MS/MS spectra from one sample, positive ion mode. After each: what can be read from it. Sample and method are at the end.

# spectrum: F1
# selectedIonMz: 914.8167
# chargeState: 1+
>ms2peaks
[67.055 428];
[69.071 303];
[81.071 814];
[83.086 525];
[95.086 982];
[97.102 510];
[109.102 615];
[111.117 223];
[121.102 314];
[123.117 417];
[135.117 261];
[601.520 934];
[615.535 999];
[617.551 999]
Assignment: [M+NH4]+ of TG 55:4, C58H104O6 (rule-based lipid annotation). RT = 22.1 min Collision energy 27.5.
Assigned peaks: 67.055 C5H7+ | 69.071 C5H9+ | 81.071 C6H9+ | 83.086 C6H11+ | 95.086 C7H11+ | 97.102 C7H13+ | 109.102 C8H13+ | 111.117 C8H15+ | 123.117 C9H15+ | 601.520 C39H69O4+ | 615.535 C40H71O4+ | 617.551 C40H73O4+

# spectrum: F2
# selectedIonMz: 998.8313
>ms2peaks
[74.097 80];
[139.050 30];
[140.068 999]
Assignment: Unassigned. RT = 21.6 min Collision energy 27.5.

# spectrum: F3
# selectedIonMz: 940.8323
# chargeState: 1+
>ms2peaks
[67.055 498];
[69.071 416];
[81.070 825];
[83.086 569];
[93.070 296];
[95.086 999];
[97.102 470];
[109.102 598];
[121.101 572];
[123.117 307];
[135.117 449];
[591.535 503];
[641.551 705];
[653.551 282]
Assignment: Lipid: TG 57:5 (C60H106O6, [M+NH4]+). RT = 21.2 min Collision energy 27.5.
Assigned peaks: 67.055 C5H7+ | 69.071 C5H9+ | 81.070 C6H9+ | 83.086 C6H11+ | 93.070 C7H9+ | 95.086 C7H11+ | 97.102 C7H13+ | 109.102 C8H13+ | 123.117 C9H15+ | 591.535 C38H71O4+ | 641.551 C42H73O4+

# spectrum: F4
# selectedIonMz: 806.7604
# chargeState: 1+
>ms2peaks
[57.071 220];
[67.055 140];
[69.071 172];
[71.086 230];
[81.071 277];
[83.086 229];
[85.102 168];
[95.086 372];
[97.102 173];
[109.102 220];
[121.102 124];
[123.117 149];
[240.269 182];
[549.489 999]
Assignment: Ion C51H100NO5+, likely [M+NH4]+ of C51H96O5; structure open. Class: Glycerolipids. RT = 21.9 min Collision energy 27.5.
Assigned peaks: 57.071 C4H9+ | 67.055 C5H7+ | 69.071 C5H9+ | 71.086 C5H11+ | 81.071 C6H9+ | 83.086 C6H11+ | 85.102 C6H13+ | 95.086 C7H11+ | 97.102 C7H13+ | 109.102 C8H13+ | 123.117 C9H15+ | 240.269 C16H34N+ | 549.489 C35H65O4+

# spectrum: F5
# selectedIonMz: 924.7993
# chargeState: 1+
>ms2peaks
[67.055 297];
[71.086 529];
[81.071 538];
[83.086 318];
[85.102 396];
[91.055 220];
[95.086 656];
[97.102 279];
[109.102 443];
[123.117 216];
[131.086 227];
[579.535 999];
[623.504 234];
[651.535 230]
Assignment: Ion C59H106NO6+, likely [M+NH4]+ of C59H102O6; structure open. Class: Glycerolipids. RT = 21.3 min Collision energy 27.5.
Assigned peaks: 67.055 C5H7+ | 71.086 C5H11+ | 81.071 C6H9+ | 83.086 C6H11+ | 85.102 C6H13+ | 91.055 C7H7+ | 95.086 C7H11+ | 97.102 C7H13+ | 109.102 C8H13+ | 123.117 C9H15+ | 131.086 C10H11+ | 579.535 C37H71O4+ | 623.504 C41H67O4+ | 651.535 C43H71O4+

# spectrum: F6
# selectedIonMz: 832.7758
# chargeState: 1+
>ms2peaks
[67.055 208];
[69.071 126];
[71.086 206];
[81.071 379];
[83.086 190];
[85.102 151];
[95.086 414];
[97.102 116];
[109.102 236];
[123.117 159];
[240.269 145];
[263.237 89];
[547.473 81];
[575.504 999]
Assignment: Best ion formula, uncertain: C53H102NO5+. RT = 22.1 min Collision energy 27.5.
Assigned peaks: 67.055 C5H7+ | 69.071 C5H9+ | 71.086 C5H11+ | 81.071 C6H9+ | 83.086 C6H11+ | 85.102 C6H13+ | 95.086 C7H11+ | 97.102 C7H13+ | 109.102 C8H13+ | 123.117 C9H15+ | 240.269 C16H34N+ | 263.237 C18H31O+ | 547.473 C35H63O4+ | 575.504 C37H67O4+

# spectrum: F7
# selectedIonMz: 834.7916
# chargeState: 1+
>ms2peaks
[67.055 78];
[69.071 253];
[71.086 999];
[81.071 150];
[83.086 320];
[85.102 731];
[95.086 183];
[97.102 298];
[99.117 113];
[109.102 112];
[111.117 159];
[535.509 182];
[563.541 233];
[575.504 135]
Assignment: Ion C53H104NO5+, likely [M+NH4]+ of C53H100O5; structure open. RT = 22.1 min Collision energy 27.5.
Assigned peaks: 67.055 C5H7+ | 69.071 C5H9+ | 71.086 C5H11+ | 81.071 C6H9+ | 83.086 C6H11+ | 85.102 C6H13+ | 95.086 C7H11+ | 97.102 C7H13+ | 99.117 C7H15+ | 109.102 C8H13+ | 111.117 C8H15+ | 535.509 C35H67O3+ | 563.541 C37H71O3+

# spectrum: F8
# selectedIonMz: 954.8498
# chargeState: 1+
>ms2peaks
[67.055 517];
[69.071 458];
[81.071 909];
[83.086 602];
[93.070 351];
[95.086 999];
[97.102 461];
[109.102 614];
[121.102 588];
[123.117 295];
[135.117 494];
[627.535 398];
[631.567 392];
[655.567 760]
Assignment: triacylglycerol; TG 58:5; C61H108O6; [M+NH4]+. RT = 21.7 min Collision energy 27.5.
Assigned peaks: 67.055 C5H7+ | 69.071 C5H9+ | 81.071 C6H9+ | 83.086 C6H11+ | 93.070 C7H9+ | 95.086 C7H11+ | 97.102 C7H13+ | 109.102 C8H13+ | 123.117 C9H15+ | 627.535 C41H71O4+ | 631.567 C41H75O4+ | 655.567 C43H75O4+

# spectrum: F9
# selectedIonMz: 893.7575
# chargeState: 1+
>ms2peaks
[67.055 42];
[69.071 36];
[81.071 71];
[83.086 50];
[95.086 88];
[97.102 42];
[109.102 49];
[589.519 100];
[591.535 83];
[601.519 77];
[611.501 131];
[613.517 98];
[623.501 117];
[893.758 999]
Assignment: Best ion formula, uncertain: C56H102NaO6+. RT = 21.2 min Collision energy 27.5.
Assigned peaks: 67.055 C5H7+ | 69.071 C5H9+ | 81.071 C6H9+ | 83.086 C6H11+ | 95.086 C7H11+ | 97.102 C7H13+ | 109.102 C8H13+ | 601.519 C37H70NaO4+ | 611.501 C38H68NaO4+ | 893.758 C56H102NaO6+ precursor

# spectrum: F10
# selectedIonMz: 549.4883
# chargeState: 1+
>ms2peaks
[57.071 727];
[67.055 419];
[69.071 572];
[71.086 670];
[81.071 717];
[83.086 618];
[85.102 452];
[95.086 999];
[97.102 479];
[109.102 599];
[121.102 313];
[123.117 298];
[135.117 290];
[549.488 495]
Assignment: Composition C35H65O4+; not identified further. May be an in-source fragment of F4. RT = 21.9 min Collision energy 27.5.
Assigned peaks: 57.071 C4H9+ | 67.055 C5H7+ | 69.071 C5H9+ | 71.086 C5H11+ | 81.071 C6H9+ | 83.086 C6H11+ | 85.102 C6H13+ | 95.086 C7H11+ | 97.102 C7H13+ | 109.102 C8H13+ | 123.117 C9H15+ | 549.488 C35H65O4+ precursor

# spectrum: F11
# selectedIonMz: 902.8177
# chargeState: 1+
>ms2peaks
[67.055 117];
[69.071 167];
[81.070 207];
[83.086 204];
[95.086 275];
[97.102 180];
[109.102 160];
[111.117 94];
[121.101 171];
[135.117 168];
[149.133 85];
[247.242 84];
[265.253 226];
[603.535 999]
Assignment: triacylglycerol; TG 54:3; C57H104O6; [M+NH4]+. RT = 21.3 min Collision energy 27.5.
Assigned peaks: 67.055 C5H7+ | 69.071 C5H9+ | 81.070 C6H9+ | 83.086 C6H11+ | 95.086 C7H11+ | 97.102 C7H13+ | 109.102 C8H13+ | 111.117 C8H15+ | 149.133 C11H17+ | 247.242 C18H31+ | 603.535 C39H71O4+

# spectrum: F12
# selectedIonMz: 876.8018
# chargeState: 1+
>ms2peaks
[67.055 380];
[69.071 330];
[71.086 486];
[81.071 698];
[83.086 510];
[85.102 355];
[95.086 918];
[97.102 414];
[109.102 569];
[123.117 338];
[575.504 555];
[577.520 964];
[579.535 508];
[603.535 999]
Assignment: Level 3: TG 52:2 | C55H102O6 | [M+NH4]+. RT = 22.0 min Collision energy 27.5.
Assigned peaks: 67.055 C5H7+ | 69.071 C5H9+ | 71.086 C5H11+ | 81.071 C6H9+ | 83.086 C6H11+ | 85.102 C6H13+ | 95.086 C7H11+ | 97.102 C7H13+ | 109.102 C8H13+ | 123.117 C9H15+ | 575.504 C37H67O4+ | 577.520 C37H69O4+ | 579.535 C37H71O4+ | 603.535 C39H71O4+

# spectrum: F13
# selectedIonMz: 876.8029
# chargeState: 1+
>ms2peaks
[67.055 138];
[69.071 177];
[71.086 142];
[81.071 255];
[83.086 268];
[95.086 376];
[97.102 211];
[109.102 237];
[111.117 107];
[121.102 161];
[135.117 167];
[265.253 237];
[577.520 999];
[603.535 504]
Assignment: [M+NH4]+ of TG 52:2, C55H102O6 (rule-based lipid annotation). RT = 21.6 min Collision energy 27.5.
Assigned peaks: 67.055 C5H7+ | 69.071 C5H9+ | 71.086 C5H11+ | 81.071 C6H9+ | 83.086 C6H11+ | 95.086 C7H11+ | 97.102 C7H13+ | 109.102 C8H13+ | 111.117 C8H15+ | 265.253 C18H33O+ | 577.520 C37H69O4+ | 603.535 C39H71O4+

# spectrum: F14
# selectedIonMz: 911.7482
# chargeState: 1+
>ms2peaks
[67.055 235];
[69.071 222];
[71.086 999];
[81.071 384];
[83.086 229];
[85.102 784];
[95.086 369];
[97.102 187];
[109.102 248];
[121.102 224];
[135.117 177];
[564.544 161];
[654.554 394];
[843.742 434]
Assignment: Best ion formula, uncertain: C56H104KO6+. RT = 22.2 min Collision energy 27.5.
Assigned peaks: 67.055 C5H7+ | 69.071 C5H9+ | 71.086 C5H11+ | 81.071 C6H9+ | 83.086 C6H11+ | 85.102 C6H13+ | 95.086 C7H11+ | 97.102 C7H13+ | 109.102 C8H13+

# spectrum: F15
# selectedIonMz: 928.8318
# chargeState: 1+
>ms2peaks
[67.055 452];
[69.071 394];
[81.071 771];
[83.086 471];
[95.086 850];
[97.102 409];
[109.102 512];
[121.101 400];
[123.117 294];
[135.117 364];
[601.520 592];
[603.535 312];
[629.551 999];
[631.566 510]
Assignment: Lipid: TG 56:4 (C59H106O6, [M+NH4]+). Sum composition; the individual chains are not resolved. RT = 21.4 min Collision energy 27.5.
Assigned peaks: 67.055 C5H7+ | 69.071 C5H9+ | 81.071 C6H9+ | 83.086 C6H11+ | 95.086 C7H11+ | 97.102 C7H13+ | 109.102 C8H13+ | 123.117 C9H15+ | 601.520 C39H69O4+ | 603.535 C39H71O4+ | 629.551 C41H73O4+ | 631.566 C41H75O4+

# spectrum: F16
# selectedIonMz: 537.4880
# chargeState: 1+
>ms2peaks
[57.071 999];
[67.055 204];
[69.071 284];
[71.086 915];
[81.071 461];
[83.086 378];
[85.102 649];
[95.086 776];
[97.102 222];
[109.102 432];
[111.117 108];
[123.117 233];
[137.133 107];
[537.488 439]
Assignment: Best ion formula, uncertain: C34H65O4+. RT = 21.3 min Collision energy 27.5.
Assigned peaks: 57.071 C4H9+ | 67.055 C5H7+ | 69.071 C5H9+ | 71.086 C5H11+ | 81.071 C6H9+ | 83.086 C6H11+ | 85.102 C6H13+ | 95.086 C7H11+ | 97.102 C7H13+ | 109.102 C8H13+ | 111.117 C8H15+ | 123.117 C9H15+ | 137.133 C10H17+ | 537.488 C34H65O4+ precursor

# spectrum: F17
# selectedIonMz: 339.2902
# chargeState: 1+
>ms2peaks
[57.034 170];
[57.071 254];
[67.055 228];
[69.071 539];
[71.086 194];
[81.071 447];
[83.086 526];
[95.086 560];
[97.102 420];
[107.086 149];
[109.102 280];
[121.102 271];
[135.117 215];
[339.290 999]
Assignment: Composition C21H39O3+; not identified further. Possibly formed in the source. RT = 21.4 min Collision energy 27.5.
Assigned peaks: 57.034 C3H5O+ | 57.071 C4H9+ | 67.055 C5H7+ | 69.071 C5H9+ | 71.086 C5H11+ | 81.071 C6H9+ | 83.086 C6H11+ | 95.086 C7H11+ | 97.102 C7H13+ | 107.086 C8H11+ | 109.102 C8H13+ | 339.290 C21H39O3+ precursor

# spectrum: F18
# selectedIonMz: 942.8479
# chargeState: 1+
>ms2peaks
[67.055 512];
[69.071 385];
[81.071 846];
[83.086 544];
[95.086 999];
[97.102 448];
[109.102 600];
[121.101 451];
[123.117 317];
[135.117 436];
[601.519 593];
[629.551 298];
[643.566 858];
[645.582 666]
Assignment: [M+NH4]+ of TG 57:4, C60H108O6 (rule-based lipid annotation). RT = 22.1 min Collision energy 27.5.
Assigned peaks: 67.055 C5H7+ | 69.071 C5H9+ | 81.071 C6H9+ | 83.086 C6H11+ | 95.086 C7H11+ | 97.102 C7H13+ | 109.102 C8H13+ | 123.117 C9H15+ | 601.519 C39H69O4+ | 629.551 C41H73O4+ | 643.566 C42H75O4+ | 645.582 C42H77O4+

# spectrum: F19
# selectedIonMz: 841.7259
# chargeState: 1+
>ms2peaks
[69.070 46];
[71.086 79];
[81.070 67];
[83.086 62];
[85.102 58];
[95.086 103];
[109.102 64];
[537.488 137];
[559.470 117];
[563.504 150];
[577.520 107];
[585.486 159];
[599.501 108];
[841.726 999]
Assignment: Ion C52H98NaO6+, likely [M+Na]+ of C52H98O6; structure open. RT = 21.2 min Collision energy 27.5.
Assigned peaks: 69.070 C5H9+ | 71.086 C5H11+ | 81.070 C6H9+ | 83.086 C6H11+ | 85.102 C6H13+ | 95.086 C7H11+ | 109.102 C8H13+ | 559.470 C34H64NaO4+ | 585.486 C36H66NaO4+ | 599.501 C37H68NaO4+ | 841.726 C52H98NaO6+ precursor

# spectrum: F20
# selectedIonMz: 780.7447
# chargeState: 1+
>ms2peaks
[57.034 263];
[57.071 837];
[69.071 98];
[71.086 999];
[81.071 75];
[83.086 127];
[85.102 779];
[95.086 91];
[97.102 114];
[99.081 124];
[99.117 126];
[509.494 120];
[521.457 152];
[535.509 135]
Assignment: Ion C49H98NO5+, likely [M+NH4]+ of C49H94O5; structure open. RT = 21.2 min Collision energy 27.5.
Assigned peaks: 57.034 C3H5O+ | 57.071 C4H9+ | 69.071 C5H9+ | 71.086 C5H11+ | 81.071 C6H9+ | 83.086 C6H11+ | 85.102 C6H13+ | 95.086 C7H11+ | 97.102 C7H13+ | 99.081 C6H11O+ | 99.117 C7H15+ | 509.494 C33H65O3+ | 535.509 C35H67O3+

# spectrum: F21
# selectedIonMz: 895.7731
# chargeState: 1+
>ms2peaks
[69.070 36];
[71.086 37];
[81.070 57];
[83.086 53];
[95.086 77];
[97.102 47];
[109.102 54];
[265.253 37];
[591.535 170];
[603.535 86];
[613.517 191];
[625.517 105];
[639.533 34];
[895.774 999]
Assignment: Ion C56H104NaO6+, likely [M+Na]+ of C56H104O6; structure open. Class: Glycerolipids. RT = 22.1 min Collision energy 27.5.
Assigned peaks: 69.070 C5H9+ | 71.086 C5H11+ | 81.070 C6H9+ | 83.086 C6H11+ | 95.086 C7H11+ | 97.102 C7H13+ | 109.102 C8H13+ | 265.253 C18H33O+ | 613.517 C38H70NaO4+ | 625.517 C39H70NaO4+ | 639.533 C40H72NaO4+ | 895.774 C56H104NaO6+ precursor

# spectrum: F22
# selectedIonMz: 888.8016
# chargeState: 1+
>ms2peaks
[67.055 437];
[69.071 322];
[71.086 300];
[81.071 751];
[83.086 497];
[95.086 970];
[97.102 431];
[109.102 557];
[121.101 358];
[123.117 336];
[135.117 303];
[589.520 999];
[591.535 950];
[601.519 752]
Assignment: [M+NH4]+ of TG 53:3, C56H102O6 (rule-based lipid annotation). RT = 21.3 min Collision energy 27.5.
Assigned peaks: 67.055 C5H7+ | 69.071 C5H9+ | 71.086 C5H11+ | 81.071 C6H9+ | 83.086 C6H11+ | 95.086 C7H11+ | 97.102 C7H13+ | 109.102 C8H13+ | 123.117 C9H15+ | 589.520 C38H69O4+ | 591.535 C38H71O4+ | 601.519 C39H69O4+

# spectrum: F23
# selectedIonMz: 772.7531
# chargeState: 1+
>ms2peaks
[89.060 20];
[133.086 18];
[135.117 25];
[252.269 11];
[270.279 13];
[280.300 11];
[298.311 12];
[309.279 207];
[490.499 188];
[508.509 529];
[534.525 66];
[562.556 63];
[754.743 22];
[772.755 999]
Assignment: Not annotated. RT = 21.3 min Collision energy 27.5.

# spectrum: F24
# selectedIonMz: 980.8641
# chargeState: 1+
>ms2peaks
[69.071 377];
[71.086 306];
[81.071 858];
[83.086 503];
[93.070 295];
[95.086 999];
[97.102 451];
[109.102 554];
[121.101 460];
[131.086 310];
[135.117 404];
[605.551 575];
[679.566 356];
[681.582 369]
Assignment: [M+NH4]+ of TG 60:6, C63H110O6 (rule-based lipid annotation). Sum composition; the individual chains are not resolved. RT = 22.1 min Collision energy 27.5.
Assigned peaks: 69.071 C5H9+ | 71.086 C5H11+ | 81.071 C6H9+ | 83.086 C6H11+ | 93.070 C7H9+ | 95.086 C7H11+ | 97.102 C7H13+ | 109.102 C8H13+ | 131.086 C10H11+ | 605.551 C39H73O4+ | 681.582 C45H77O4+

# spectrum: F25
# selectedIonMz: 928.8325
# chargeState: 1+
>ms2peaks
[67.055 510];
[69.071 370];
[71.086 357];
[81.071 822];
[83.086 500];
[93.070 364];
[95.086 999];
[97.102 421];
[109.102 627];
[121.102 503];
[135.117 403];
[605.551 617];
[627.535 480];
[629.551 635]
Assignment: Level 3: TG 56:4 | C59H106O6 | [M+NH4]+. RT = 22.0 min Collision energy 27.5.
Assigned peaks: 67.055 C5H7+ | 69.071 C5H9+ | 71.086 C5H11+ | 81.071 C6H9+ | 83.086 C6H11+ | 93.070 C7H9+ | 95.086 C7H11+ | 97.102 C7H13+ | 109.102 C8H13+ | 605.551 C39H73O4+ | 627.535 C41H71O4+ | 629.551 C41H73O4+

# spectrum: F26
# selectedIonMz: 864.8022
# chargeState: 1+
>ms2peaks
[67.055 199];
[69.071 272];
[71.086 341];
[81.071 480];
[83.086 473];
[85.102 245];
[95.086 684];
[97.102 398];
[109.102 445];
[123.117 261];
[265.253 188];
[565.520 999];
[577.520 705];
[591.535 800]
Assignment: Level 3: TG 51:1 | C54H102O6 | [M+NH4]+. RT = 22.0 min Collision energy 27.5.
Assigned peaks: 67.055 C5H7+ | 69.071 C5H9+ | 71.086 C5H11+ | 81.071 C6H9+ | 83.086 C6H11+ | 85.102 C6H13+ | 95.086 C7H11+ | 97.102 C7H13+ | 109.102 C8H13+ | 123.117 C9H15+ | 265.253 C18H33O+ | 565.520 C36H69O4+ | 577.520 C37H69O4+ | 591.535 C38H71O4+

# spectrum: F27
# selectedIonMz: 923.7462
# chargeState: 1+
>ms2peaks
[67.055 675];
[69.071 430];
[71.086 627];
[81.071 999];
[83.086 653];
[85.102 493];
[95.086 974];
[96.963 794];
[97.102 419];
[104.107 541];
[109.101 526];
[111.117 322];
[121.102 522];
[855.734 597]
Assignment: Best ion formula, uncertain: C57H104KO6+. RT = 21.3 min Collision energy 27.5.
Assigned peaks: 67.055 C5H7+ | 69.071 C5H9+ | 71.086 C5H11+ | 81.071 C6H9+ | 83.086 C6H11+ | 85.102 C6H13+ | 95.086 C7H11+ | 97.102 C7H13+ | 109.101 C8H13+ | 111.117 C8H15+

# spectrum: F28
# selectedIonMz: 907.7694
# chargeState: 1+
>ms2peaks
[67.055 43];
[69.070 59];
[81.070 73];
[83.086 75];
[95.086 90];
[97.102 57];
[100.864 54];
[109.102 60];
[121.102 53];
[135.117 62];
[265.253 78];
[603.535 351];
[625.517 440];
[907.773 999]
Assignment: [M+Na]+ of C57H104O6. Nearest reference: TG 54:3; the fit is partial. RT = 21.4 min Collision energy 27.5.
Assigned peaks: 69.070 C5H9+ | 81.070 C6H9+ | 83.086 C6H11+ | 95.086 C7H11+ | 97.102 C7H13+ | 109.102 C8H13+ | 265.253 C18H33O+ | 625.517 C39H70NaO4+ | 907.773 C57H104NaO6+ precursor

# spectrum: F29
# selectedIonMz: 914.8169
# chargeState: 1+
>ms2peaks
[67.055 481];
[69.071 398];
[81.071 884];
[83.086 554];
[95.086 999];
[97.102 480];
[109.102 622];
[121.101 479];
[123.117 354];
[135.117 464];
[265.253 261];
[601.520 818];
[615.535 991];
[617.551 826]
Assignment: triacylglycerol; TG 55:4; C58H104O6; [M+NH4]+. RT = 21.2 min Collision energy 27.5.
Assigned peaks: 67.055 C5H7+ | 69.071 C5H9+ | 81.071 C6H9+ | 83.086 C6H11+ | 95.086 C7H11+ | 97.102 C7H13+ | 109.102 C8H13+ | 123.117 C9H15+ | 265.253 C18H33O+ | 601.520 C39H69O4+ | 615.535 C40H71O4+ | 617.551 C40H73O4+

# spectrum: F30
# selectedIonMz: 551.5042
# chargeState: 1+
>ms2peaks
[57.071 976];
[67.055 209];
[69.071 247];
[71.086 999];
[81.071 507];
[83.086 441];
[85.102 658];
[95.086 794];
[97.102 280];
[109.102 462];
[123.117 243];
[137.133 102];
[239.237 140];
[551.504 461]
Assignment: Composition C35H67O4+; not identified further. Class: Glycerolipids. RT = 22.1 min Collision energy 27.5.
Assigned peaks: 57.071 C4H9+ | 67.055 C5H7+ | 69.071 C5H9+ | 71.086 C5H11+ | 81.071 C6H9+ | 83.086 C6H11+ | 85.102 C6H13+ | 95.086 C7H11+ | 97.102 C7H13+ | 109.102 C8H13+ | 123.117 C9H15+ | 137.133 C10H17+ | 239.237 C16H31O+ | 551.504 C35H67O4+ precursor

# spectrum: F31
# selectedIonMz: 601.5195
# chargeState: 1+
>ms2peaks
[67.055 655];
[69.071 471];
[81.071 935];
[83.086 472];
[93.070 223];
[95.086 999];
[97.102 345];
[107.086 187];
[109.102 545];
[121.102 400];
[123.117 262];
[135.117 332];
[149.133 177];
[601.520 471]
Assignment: Composition C39H69O4+; not identified further. RT = 21.7 min Collision energy 27.5.
Assigned peaks: 67.055 C5H7+ | 69.071 C5H9+ | 81.071 C6H9+ | 83.086 C6H11+ | 93.070 C7H9+ | 95.086 C7H11+ | 97.102 C7H13+ | 107.086 C8H11+ | 109.102 C8H13+ | 123.117 C9H15+ | 149.133 C11H17+ | 601.520 C39H69O4+ precursor

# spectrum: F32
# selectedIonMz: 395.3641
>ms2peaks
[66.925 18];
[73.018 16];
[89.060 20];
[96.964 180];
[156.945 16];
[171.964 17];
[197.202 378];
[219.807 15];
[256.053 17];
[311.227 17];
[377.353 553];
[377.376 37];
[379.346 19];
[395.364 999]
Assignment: Unknown. RT = 21.6 min Collision energy 27.5.

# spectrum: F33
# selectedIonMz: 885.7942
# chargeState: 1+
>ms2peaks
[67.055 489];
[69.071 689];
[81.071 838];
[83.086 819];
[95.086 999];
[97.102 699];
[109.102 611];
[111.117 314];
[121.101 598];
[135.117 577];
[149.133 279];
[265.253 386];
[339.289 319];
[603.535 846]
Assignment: Ion C57H105O6+, likely [M+H]+ of C57H104O6; structure open. RT = 21.3 min Collision energy 27.5.
Assigned peaks: 67.055 C5H7+ | 69.071 C5H9+ | 81.071 C6H9+ | 83.086 C6H11+ | 95.086 C7H11+ | 97.102 C7H13+ | 109.102 C8H13+ | 111.117 C8H15+ | 149.133 C11H17+ | 265.253 C18H33O+ | 603.535 C39H71O4+

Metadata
Organism or sample type: Homo sapiens
Mass spectrometer: Thermo Q Exactive Orbitrap
Extract: hexane phase (neutral lipids)
Material: adipose tissue
Clinical group: healthy
Run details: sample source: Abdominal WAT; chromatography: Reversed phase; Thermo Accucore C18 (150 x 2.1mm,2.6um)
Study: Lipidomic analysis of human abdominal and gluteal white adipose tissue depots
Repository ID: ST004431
